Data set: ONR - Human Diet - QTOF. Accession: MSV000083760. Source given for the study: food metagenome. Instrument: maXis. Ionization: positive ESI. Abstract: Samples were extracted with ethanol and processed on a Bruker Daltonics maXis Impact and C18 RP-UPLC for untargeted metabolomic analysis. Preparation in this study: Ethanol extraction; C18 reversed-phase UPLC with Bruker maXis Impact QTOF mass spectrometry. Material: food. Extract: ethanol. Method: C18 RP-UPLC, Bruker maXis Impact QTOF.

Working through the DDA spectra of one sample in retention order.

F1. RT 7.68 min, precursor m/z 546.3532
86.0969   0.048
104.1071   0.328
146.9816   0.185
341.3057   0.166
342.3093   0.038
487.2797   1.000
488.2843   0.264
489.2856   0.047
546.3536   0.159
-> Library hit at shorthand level: LPC 18:0 | C26H54NO7P | [M+Na]+.
Annotated peaks: 546.3536 C26H54NNaO7P+ precursor; 487.2797 C23H45NaO7P+ loss of C3H9N; 341.3057 C21H41O3+; 146.9816 C2H5NaO4P+; 104.1071 C5H14NO+; 86.0969 C5H12N+

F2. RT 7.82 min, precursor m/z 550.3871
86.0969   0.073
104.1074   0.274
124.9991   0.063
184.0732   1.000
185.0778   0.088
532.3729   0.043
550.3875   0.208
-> lysophosphatidylcholine; LPC 20:1; C28H56NO7P; [M+H]+.
Annotated peaks: 550.3875 C28H57NO7P+ precursor; 184.0732 C5H15NO4P+; 124.9991 C2H6O4P+; 104.1074 C5H14NO+; 86.0969 C5H12N+

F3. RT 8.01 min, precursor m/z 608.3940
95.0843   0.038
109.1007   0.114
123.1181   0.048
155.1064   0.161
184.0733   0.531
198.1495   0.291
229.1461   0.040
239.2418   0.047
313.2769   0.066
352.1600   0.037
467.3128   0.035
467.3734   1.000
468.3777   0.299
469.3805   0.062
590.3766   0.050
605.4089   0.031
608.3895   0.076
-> Ion formula C30H59NO9P+; adduct and structure open. Likely class: Glycerophospholipids.
Annotated peaks: 608.3895 C30H59NO9P+ precursor; 467.3734 C28H51O5+; 198.1495 C11H20NO2+; 184.0733 C5H15NO4P+; 155.1064 C9H15O2+; 109.1007 C8H13+

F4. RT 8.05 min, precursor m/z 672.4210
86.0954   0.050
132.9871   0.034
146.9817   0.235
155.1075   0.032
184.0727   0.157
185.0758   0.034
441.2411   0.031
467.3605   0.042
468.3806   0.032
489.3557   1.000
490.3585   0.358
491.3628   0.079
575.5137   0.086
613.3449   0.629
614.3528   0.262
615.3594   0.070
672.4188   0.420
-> Lipid PC 25:1;O (C33H64NO9P, [M+Na]+); chains and positions are not fixed.
Annotated peaks: 672.4188 C33H64NNaO9P+ precursor; 489.3557 C28H50NaO5+; 146.9817 C2H5NaO4P+

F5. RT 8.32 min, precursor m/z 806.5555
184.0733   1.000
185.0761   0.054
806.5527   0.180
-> Unknown.

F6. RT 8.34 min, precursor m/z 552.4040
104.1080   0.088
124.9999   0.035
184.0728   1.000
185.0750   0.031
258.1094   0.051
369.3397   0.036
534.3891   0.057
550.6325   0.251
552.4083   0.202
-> Fragments are those of a lysophosphatidylcholine. Mass fits LPC 20:0, C28H58NO7P, as [M+H]+.
Annotated peaks: 552.4083 C28H59NO7P+ precursor; 258.1094 C8H21NO6P+; 184.0728 C5H15NO4P+

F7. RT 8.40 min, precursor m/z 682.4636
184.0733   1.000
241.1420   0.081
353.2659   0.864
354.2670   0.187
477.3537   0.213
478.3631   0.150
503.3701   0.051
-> No annotation.

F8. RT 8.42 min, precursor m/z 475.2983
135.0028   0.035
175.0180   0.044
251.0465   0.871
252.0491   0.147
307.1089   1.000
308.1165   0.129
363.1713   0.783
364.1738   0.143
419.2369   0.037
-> Ion C28H44O4P+, likely [M+H]+ of C28H43O4P; structure open. Likely class: Organic phosphoric acids and derivatives.
Annotated peaks: 363.1713 C20H28O4P+; 308.1165 C16H21O4P+•; 307.1089 C16H20O4P+; 251.0465 C12H12O4P+
Possible structures for C28H43O4P [M+H]+ (probability): bis(2,4-ditert-butylphenyl) hydrogen phosphate, CC(C)(C)c1ccc(OP(=O)(O)Oc2ccc(C(C)(C)C)cc2C(C)(C)C)c(C(C)(C)C)c1, p=0.30; bis(2,6-ditert-butylphenyl) hydrogen phosphate, CC(C)(C)c1cccc(C(C)(C)C)c1OP(=O)(O)Oc1c(C(C)(C)C)cccc1C(C)(C)C, p=0.07; CC(C)(C)CC(C)(C)c1ccc(OP(=O)(O)Oc2ccc(C(C)(C)CC(C)(C)C)cc2)cc1, p=0.04; bis(3,5-ditert-butylphenyl) hydrogen phosphate, CC(C)(C)c1cc(OP(=O)(O)Oc2cc(C(C)(C)C)cc(C(C)(C)C)c2)cc(C(C)(C)C)c1, p=0.03; none of these, p=0.56

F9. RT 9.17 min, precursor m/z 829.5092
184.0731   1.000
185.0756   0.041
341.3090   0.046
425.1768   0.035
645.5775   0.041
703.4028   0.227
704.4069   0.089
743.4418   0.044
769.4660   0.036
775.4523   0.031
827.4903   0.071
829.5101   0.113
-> Unknown.

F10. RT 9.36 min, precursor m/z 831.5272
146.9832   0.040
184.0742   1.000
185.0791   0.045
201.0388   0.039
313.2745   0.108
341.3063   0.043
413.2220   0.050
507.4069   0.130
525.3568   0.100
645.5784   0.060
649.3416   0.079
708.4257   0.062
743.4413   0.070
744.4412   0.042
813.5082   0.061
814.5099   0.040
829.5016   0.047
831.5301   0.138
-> No annotation.

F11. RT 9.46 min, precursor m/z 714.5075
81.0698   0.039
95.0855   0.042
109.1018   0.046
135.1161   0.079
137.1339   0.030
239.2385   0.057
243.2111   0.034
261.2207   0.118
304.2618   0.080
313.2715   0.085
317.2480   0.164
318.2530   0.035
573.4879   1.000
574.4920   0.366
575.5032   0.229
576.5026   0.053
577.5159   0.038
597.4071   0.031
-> Lipid: PE 34:3 (C39H72NO8P, [M+H]+).
Annotated peaks: 575.5032 C37H67O4+; 573.4879 C37H65O4+; 317.2480 C21H33O2+; 261.2207 C18H29O+; 135.1161 C10H15+; 109.1018 C8H13+; 95.0855 C7H11+

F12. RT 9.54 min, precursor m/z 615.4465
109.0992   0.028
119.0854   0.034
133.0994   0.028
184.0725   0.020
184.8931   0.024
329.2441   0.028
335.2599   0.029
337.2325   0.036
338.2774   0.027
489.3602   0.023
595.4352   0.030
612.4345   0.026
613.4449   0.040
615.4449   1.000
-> No confident match or formula.

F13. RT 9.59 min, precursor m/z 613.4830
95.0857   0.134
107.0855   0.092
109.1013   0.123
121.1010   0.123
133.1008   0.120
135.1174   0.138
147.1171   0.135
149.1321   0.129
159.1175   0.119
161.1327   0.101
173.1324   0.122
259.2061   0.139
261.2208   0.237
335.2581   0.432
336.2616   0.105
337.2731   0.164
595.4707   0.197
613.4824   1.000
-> Ion C39H65O5+, likely [M+H]+ of C39H64O5; structure open.
Annotated peaks: 613.4824 C39H65O5+ precursor; 595.4707 C39H63O4+ loss of H2O; 337.2731 C21H37O3+; 335.2581 C21H35O3+; 261.2208 C18H29O+; 259.2061 C18H27O+; 173.1324 C13H17+; 161.1327 C12H17+; 159.1175 C12H15+; 149.1321 C11H17+; 147.1171 C11H15+; 135.1174 C10H15+; 133.1008 C10H13+; 121.1010 C9H13+; 109.1013 C8H13+; 107.0855 C8H11+; 95.0857 C7H11+

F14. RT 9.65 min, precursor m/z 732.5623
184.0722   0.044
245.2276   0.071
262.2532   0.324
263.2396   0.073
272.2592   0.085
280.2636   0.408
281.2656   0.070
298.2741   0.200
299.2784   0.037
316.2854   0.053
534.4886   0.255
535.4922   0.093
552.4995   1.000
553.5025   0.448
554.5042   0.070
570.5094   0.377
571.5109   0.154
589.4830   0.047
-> Ion C40H78NO10+, likely [M+H]+ of C40H77NO10; structure open. Likely class: Sphingolipids.
Annotated peaks: 589.4830 C37H65O5+; 570.5094 C34H68NO5+; 552.4995 C34H66NO4+; 534.4886 C34H64NO3+; 316.2854 C18H38NO3+; 298.2741 C18H36NO2+; 280.2636 C18H34NO+; 272.2592 C16H34NO2+; 262.2532 C18H32N+

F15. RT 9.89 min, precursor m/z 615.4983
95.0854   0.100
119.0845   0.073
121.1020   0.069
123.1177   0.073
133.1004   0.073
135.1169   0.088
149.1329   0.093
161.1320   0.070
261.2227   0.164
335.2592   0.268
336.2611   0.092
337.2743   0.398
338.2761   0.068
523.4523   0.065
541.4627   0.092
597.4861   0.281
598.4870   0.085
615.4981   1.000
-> Best ion formula, uncertain: C39H67O5+.
Annotated peaks: 615.4981 C39H67O5+ precursor; 597.4861 C39H65O4+ loss of H2O; 541.4627 C36H61O3+ loss of C3H6O2; 523.4523 C36H59O2+ loss of C3H8O3; 337.2743 C21H37O3+; 335.2592 C21H35O3+; 161.1320 C12H17+; 149.1329 C11H17+; 135.1169 C10H15+; 133.1004 C10H13+; 123.1177 C9H15+; 121.1020 C9H13+; 95.0854 C7H11+

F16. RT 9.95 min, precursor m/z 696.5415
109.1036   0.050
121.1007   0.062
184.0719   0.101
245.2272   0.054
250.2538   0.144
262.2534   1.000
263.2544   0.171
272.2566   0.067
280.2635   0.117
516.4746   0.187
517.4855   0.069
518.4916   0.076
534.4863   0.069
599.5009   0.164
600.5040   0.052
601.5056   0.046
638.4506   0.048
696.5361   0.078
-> Ion C40H74NO8+, likely [M+H]+ of C40H73NO8; structure open. Likely class: Sphingolipids.
Annotated peaks: 518.4916 C34H64NO2+; 280.2635 C18H34NO+; 262.2534 C18H32N+; 250.2538 C17H32N+; 245.2272 C18H29+; 121.1007 C9H13+

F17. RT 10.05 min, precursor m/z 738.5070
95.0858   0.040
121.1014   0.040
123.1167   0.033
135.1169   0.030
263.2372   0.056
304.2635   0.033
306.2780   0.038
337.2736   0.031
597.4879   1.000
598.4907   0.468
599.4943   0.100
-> Fragments are those of a phosphatidylethanolamine. Mass fits PE 36:5, C41H72NO8P, as [M+H]+.
Annotated peaks: 597.4879 C39H65O4+; 263.2372 C18H31O+; 121.1014 C9H13+

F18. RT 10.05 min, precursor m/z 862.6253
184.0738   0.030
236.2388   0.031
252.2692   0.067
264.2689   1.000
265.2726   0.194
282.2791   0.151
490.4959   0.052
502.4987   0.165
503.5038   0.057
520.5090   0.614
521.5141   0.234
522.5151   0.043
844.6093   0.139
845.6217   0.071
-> Lipid Hex2Cer 18:1;O2/16:0 (C46H87NO13, [M+H]+), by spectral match.
Annotated peaks: 520.5090 C34H66NO2+; 502.4987 C34H64NO+; 282.2791 C18H36NO+; 264.2689 C18H34N+; 252.2692 C17H34N+

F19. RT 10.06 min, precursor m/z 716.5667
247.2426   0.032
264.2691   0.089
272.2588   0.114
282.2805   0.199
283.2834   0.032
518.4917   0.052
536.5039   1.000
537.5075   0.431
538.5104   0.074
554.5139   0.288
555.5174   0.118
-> Ion C40H78NO9+, likely [M+H]+ of C40H77NO9; structure open.
Annotated peaks: 554.5139 C34H68NO4+; 536.5039 C34H66NO3+; 518.4917 C34H64NO2+; 272.2588 C16H34NO2+; 264.2691 C18H34N+

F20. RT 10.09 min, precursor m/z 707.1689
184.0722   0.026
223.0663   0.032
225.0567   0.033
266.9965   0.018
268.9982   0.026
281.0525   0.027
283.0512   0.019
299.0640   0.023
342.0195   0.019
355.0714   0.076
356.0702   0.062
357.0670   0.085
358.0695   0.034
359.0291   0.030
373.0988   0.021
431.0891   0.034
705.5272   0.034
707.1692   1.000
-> Not annotated.

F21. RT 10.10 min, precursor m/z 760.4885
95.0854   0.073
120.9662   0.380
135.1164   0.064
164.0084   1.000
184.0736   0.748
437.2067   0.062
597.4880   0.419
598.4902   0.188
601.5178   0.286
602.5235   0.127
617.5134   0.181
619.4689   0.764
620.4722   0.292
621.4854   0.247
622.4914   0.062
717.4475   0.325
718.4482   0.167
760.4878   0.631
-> Ion formula C41H72NNaO8P+; adduct and structure open.
Annotated peaks: 760.4878 C41H72NNaO8P+ precursor; 717.4475 C39H67NaO8P+ loss of C2H5N; 619.4689 C39H64NaO4+; 597.4880 C39H65O4+; 437.2067 C21H35NaO6P+; 164.0084 C2H8NNaO4P+; 135.1164 C10H15+; 95.0854 C7H11+

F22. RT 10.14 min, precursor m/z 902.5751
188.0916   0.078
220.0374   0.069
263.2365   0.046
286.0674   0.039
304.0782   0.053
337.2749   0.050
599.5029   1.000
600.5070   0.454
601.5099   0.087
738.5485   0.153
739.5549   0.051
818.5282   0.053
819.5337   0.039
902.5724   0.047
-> Ion formula C47H85NO13P+; adduct and structure open.
Annotated peaks: 902.5724 C47H85NO13P+ precursor; 599.5029 C39H67O4+; 337.2749 C21H37O3+; 263.2365 C18H31O+; 220.0374 C7H11NO5P+; 188.0916 C8H14NO4+

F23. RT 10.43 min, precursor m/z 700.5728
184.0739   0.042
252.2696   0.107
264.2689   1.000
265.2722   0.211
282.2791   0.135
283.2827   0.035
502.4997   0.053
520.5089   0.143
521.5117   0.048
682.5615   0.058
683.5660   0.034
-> Head-group and chain ions give hexosylceramide: HexCer 18:1;O2/16:0, C40H77NO8, [M+H]+.
Annotated peaks: 682.5615 C40H76NO7+ loss of H2O; 520.5089 C34H66NO2+; 502.4997 C34H64NO+; 282.2791 C18H36NO+; 264.2689 C18H34N+; 252.2696 C17H34N+

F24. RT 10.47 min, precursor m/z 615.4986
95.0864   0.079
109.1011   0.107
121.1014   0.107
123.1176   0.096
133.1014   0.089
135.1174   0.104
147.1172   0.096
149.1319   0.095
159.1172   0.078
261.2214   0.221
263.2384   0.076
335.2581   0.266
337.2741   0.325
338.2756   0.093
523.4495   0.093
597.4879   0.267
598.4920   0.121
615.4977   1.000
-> Best ion formula, uncertain: C39H67O5+.
Annotated peaks: 615.4977 C39H67O5+ precursor; 597.4879 C39H65O4+ loss of H2O; 523.4495 C36H59O2+ loss of C3H8O3; 337.2741 C21H37O3+; 335.2581 C21H35O3+; 261.2214 C18H29O+; 159.1172 C12H15+; 149.1319 C11H17+; 147.1172 C11H15+; 135.1174 C10H15+; 133.1014 C10H13+; 123.1176 C9H15+; 121.1014 C9H13+; 109.1011 C8H13+; 95.0864 C7H11+

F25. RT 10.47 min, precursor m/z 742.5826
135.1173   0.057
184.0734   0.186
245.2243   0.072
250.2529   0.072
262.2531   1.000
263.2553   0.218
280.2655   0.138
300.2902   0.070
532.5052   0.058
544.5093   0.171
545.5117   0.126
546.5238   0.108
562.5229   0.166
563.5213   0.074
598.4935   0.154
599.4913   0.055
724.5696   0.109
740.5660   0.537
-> Ion C42H80NO9+, likely [M+H]+ of C42H79NO9; structure open. Likely class: Sphingolipids.
Annotated peaks: 546.5238 C36H68NO2+; 544.5093 C36H66NO2+; 300.2902 C18H38NO2+; 262.2531 C18H32N+; 250.2529 C17H32N+; 184.0734 C9H12O4+•; 135.1173 C10H15+

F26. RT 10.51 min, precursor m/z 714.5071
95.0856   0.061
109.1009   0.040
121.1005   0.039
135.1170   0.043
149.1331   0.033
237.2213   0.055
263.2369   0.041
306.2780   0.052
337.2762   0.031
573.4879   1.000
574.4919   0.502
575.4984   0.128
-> phosphatidylethanolamine; PE 34:3; C39H72NO8P; [M+H]+.
Annotated peaks: 573.4879 C37H65O4+; 263.2369 C18H31O+; 237.2213 C16H29O+; 135.1170 C10H15+; 95.0856 C7H11+

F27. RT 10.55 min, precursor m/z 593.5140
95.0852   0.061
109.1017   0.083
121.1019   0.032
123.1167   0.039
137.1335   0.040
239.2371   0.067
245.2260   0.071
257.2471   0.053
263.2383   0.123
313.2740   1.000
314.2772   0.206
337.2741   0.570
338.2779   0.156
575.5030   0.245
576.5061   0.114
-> Ion C37H69O5+, likely [M+H]+ of C37H68O5; structure open.
Annotated peaks: 575.5030 C37H67O4+ loss of H2O; 337.2741 C21H37O3+; 313.2740 C19H37O3+; 257.2471 C16H33O2+; 245.2260 C18H29+; 239.2371 C16H31O+; 109.1017 C8H13+; 95.0852 C7H11+

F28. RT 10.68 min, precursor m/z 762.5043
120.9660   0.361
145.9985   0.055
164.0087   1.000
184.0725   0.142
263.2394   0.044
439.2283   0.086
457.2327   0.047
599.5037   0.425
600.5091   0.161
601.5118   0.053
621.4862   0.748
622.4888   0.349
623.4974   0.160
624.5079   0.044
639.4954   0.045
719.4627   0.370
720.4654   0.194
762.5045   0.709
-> Ion formula C41H74NNaO8P+; adduct and structure open. Likely class: Glycerophospholipids.
Annotated peaks: 762.5045 C41H74NNaO8P+ precursor; 719.4627 C39H69NaO8P+ loss of C2H5N; 599.5037 C39H67O4+; 457.2327 C21H39NaO7P+; 164.0087 C2H8NNaO4P+; 145.9985 C2H6NNaO3P+

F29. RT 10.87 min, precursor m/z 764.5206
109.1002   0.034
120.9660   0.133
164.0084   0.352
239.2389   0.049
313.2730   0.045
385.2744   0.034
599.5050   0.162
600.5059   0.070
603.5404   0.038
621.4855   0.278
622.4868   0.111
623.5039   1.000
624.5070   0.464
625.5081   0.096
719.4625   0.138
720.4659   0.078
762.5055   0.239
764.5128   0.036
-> Fragments are those of a phosphatidylethanolamine. Mass fits PE 38:6, C43H74NO8P, as [M+H]+.
Annotated peaks: 719.4625 C41H68O8P+ loss of C2H7N; 623.5039 C41H67O4+; 621.4855 C34H70O7P+; 599.5050 C39H67O4+; 313.2730 C19H37O3+
